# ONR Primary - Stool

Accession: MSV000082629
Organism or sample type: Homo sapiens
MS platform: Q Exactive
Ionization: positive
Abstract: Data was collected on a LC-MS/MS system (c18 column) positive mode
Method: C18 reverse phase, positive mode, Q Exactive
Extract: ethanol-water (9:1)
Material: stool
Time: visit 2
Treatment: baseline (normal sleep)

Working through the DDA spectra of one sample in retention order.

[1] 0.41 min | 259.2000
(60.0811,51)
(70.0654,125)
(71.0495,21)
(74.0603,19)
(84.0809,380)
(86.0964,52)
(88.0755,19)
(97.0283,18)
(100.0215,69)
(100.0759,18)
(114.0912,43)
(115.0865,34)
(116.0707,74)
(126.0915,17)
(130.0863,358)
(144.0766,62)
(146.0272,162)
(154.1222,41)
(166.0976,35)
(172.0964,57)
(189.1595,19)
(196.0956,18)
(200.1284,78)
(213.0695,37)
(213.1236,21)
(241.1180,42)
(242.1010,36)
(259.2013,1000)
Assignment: Ion formula C13H27N2O3+; adduct and structure open. Likely class: Carboxylic acids and derivatives.

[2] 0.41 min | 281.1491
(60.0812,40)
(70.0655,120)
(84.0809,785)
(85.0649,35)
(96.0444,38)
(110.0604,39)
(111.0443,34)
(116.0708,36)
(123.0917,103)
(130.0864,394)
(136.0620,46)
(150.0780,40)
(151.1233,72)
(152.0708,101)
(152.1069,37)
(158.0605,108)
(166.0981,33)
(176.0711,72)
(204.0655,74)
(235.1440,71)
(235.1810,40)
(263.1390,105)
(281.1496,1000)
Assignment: Ion formula C14H21N2O4+; adduct and structure open.

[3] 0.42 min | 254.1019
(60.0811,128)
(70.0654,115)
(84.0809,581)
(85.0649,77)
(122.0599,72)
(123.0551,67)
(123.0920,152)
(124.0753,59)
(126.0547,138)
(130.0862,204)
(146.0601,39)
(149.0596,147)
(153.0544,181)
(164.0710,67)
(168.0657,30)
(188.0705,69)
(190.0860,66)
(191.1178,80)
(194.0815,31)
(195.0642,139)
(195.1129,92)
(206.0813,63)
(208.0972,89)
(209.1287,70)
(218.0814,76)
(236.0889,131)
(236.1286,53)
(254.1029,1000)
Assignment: Ion formula C12H16NO5+; adduct and structure open.

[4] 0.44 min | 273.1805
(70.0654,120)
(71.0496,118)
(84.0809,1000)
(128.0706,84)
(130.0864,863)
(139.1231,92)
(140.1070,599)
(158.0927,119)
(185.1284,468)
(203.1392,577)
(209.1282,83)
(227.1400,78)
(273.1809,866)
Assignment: Level 3: related to the [M+H]+ ion of Lys-C4:0, CCCC(=O)NC(CCCCN)C(=O)O, with +C3H4O (+56.0262 Da). Formula C13H24N2O4, [M+H]+. The scaffold is a hypothesis.

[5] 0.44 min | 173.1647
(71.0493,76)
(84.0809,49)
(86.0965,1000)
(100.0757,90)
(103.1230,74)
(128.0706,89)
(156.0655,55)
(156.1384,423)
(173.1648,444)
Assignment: C9H21N2O+; most likely C9H20N2O as [M+H]+. No structure assigned. Likely class: Carboximidic acids and derivatives.
Structure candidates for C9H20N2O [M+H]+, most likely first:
N-(5-aminopentyl)butanamide, CCCC(=O)NCCCCCN (in silico): 0.11
N-(5-aminopentyl)-2-methylpropanamide, CC(C)C(=O)NCCCCCN: 0.05
something else: 0.84

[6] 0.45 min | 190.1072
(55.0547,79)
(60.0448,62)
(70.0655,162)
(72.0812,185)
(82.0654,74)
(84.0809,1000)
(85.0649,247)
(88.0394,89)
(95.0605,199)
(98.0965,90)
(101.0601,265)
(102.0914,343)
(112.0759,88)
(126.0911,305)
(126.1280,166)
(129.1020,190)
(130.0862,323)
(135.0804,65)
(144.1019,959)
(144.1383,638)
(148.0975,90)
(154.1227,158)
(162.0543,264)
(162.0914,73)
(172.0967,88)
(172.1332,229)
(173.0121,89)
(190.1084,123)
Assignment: Ion formula C8H16NO4+; adduct and structure open.

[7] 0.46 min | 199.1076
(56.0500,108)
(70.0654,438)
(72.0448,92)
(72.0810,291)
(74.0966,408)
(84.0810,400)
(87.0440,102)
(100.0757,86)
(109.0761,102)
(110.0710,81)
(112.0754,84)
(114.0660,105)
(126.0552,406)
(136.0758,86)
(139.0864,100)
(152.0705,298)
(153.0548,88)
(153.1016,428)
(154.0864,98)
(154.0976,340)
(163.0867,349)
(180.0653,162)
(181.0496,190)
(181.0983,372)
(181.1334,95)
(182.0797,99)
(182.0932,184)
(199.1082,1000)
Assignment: Ion formula C9H15N2O3+; adduct and structure open.

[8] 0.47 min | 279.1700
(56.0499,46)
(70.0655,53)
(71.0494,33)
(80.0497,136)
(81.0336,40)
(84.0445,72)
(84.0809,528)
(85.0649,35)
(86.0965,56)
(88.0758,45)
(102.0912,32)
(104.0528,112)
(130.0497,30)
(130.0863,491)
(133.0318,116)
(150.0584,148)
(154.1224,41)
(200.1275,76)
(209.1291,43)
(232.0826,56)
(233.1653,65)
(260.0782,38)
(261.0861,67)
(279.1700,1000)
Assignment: C15H23N2O3+; most likely C15H23N2O3 as [M]+. No structure assigned. Likely class: Carboxylic acids and derivatives.
Structure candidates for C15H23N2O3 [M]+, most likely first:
CCCC(=O)NC(CCCC[n+]1ccccc1)C(=O)O (in silico): 0.21
something else: 0.79
